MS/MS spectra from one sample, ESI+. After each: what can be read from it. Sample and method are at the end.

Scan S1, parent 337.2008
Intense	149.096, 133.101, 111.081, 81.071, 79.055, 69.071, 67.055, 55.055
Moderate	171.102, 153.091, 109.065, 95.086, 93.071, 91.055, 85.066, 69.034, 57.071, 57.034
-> Likely formula C19H28O5 ([M+H]+, ion C19H29O5+). Confidence 0.93. Collision energy 27.5.
Peaks:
- m/z 55.055 C4H7+
- m/z 57.034 C3H5O+
- m/z 57.071 C4H9+
- m/z 67.055 C5H7+
- m/z 69.034 C4H5O+
- m/z 69.071 C5H9+
- m/z 79.055 C6H7+
- m/z 81.071 C6H9+
- m/z 85.066 C5H9O+
- m/z 91.055 C7H7+
- m/z 93.071 C7H9+
- m/z 95.086 C7H11+
- m/z 109.065 C7H9O+
- m/z 111.081 C7H11O+
- m/z 133.101 C10H13+
- m/z 149.096 C10H13O+
- m/z 153.091 C9H13O2+
- m/z 171.102 C9H15O3+

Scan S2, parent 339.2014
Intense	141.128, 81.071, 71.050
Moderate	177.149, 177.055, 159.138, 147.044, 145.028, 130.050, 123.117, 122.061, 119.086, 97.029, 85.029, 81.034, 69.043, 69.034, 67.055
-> Likely formula C15H30O8 ([M+H]+, ion C15H31O8+). Likely class: Fatty Acyls. Confidence 0.95. Collision energy 27.5.
Peaks:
- m/z 67.055 C5H7+
- m/z 69.034 C4H5O+
- m/z 71.050 C4H7O+
- m/z 81.034 C5H5O+
- m/z 81.071 C6H9+
- m/z 85.029 C4H5O2+
- m/z 97.029 C5H5O2+
- m/z 119.086 C9H11+
- m/z 123.117 C9H15+
- m/z 141.128 C9H17O+
- m/z 145.028 C9H5O2+
- m/z 147.044 C9H7O2+
- m/z 159.138 C9H19O2+
- m/z 177.055 C10H9O3+
- m/z 177.149 C9H21O3+

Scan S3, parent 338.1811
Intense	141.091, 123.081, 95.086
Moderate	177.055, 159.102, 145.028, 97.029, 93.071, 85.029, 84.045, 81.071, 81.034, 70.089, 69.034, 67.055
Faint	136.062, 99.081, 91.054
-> Likely formula C14H24O8 ([M+NH4]+, ion C14H28NO8+). Confidence 0.95. Collision energy 27.5.
Peaks:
- m/z 67.055 C5H7+
- m/z 69.034 C4H5O+
- m/z 81.034 C5H5O+
- m/z 81.071 C6H9+
- m/z 85.029 C4H5O2+
- m/z 91.054 C7H7+
- m/z 93.071 C7H9+
- m/z 95.086 C7H11+
- m/z 97.029 C5H5O2+
- m/z 99.081 C6H11O+
- m/z 123.081 C8H11O+
- m/z 141.091 C8H13O2+
- m/z 145.028 C9H5O2+
- m/z 159.102 C8H15O3+
- m/z 177.055 C10H9O3+

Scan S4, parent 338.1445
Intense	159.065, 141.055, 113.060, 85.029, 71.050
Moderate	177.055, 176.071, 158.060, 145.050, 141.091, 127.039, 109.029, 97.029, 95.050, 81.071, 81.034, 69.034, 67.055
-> The ion is C13H24NO9+. Confidence 1.00. Collision energy 27.5.
Peaks:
- m/z 67.055 C5H7+
- m/z 69.034 C4H5O+
- m/z 71.050 C4H7O+
- m/z 81.034 C5H5O+
- m/z 81.071 C6H9+
- m/z 85.029 C4H5O2+
- m/z 95.050 C6H7O+
- m/z 97.029 C5H5O2+
- m/z 109.029 C6H5O2+
- m/z 113.060 C6H9O2+
- m/z 127.039 C6H7O3+
- m/z 141.055 C7H9O3+
- m/z 141.091 C8H13O2+
- m/z 145.050 C6H9O4+
- m/z 158.060 C10H8NO+
- m/z 159.065 C7H11O4+
- m/z 176.071 C10H10NO2+
- m/z 177.055 C10H9O3+

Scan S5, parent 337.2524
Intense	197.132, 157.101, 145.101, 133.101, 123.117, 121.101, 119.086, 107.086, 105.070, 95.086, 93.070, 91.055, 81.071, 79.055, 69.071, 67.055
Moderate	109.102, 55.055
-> No confident match or formula. Collision energy 27.5.

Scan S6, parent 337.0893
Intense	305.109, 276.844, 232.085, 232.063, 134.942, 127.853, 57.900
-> Unassigned. Collision energy 27.5.

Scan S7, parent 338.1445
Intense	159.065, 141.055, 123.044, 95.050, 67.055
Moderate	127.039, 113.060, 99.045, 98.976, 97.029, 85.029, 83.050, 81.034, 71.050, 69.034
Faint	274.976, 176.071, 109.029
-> Likely formula C13H20O9 ([M+NH4]+, ion C13H24NO9+). Confidence 0.95. Collision energy 27.5.
Peaks:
- m/z 67.055 C5H7+
- m/z 69.034 C4H5O+
- m/z 71.050 C4H7O+
- m/z 81.034 C5H5O+
- m/z 83.050 C5H7O+
- m/z 85.029 C4H5O2+
- m/z 95.050 C6H7O+
- m/z 97.029 C5H5O2+
- m/z 99.045 C5H7O2+
- m/z 109.029 C6H5O2+
- m/z 113.060 C6H9O2+
- m/z 123.044 C7H7O2+
- m/z 127.039 C6H7O3+
- m/z 141.055 C7H9O3+
- m/z 159.065 C7H11O4+
- m/z 176.071 C10H10NO2+

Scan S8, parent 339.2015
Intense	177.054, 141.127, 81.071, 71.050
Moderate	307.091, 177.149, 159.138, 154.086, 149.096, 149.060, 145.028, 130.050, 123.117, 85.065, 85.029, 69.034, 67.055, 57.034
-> Likely formula C15H30O8 ([M+H]+, ion C15H31O8+). Likely class: Fatty Acyls. Confidence 0.94. Collision energy 27.5.
Peaks:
- m/z 57.034 C3H5O+
- m/z 67.055 C5H7+
- m/z 69.034 C4H5O+
- m/z 71.050 C4H7O+
- m/z 81.071 C6H9+
- m/z 85.029 C4H5O2+
- m/z 85.065 C5H9O+
- m/z 123.117 C9H15+
- m/z 141.127 C9H17O+
- m/z 145.028 C9H5O2+
- m/z 149.060 C9H9O2+
- m/z 149.096 C10H13O+
- m/z 159.138 C9H19O2+
- m/z 177.054 C10H9O3+
- m/z 177.149 C9H21O3+

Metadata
Source given for the study: Lygodium japonicum
Acquired on: Q Exactive
Project: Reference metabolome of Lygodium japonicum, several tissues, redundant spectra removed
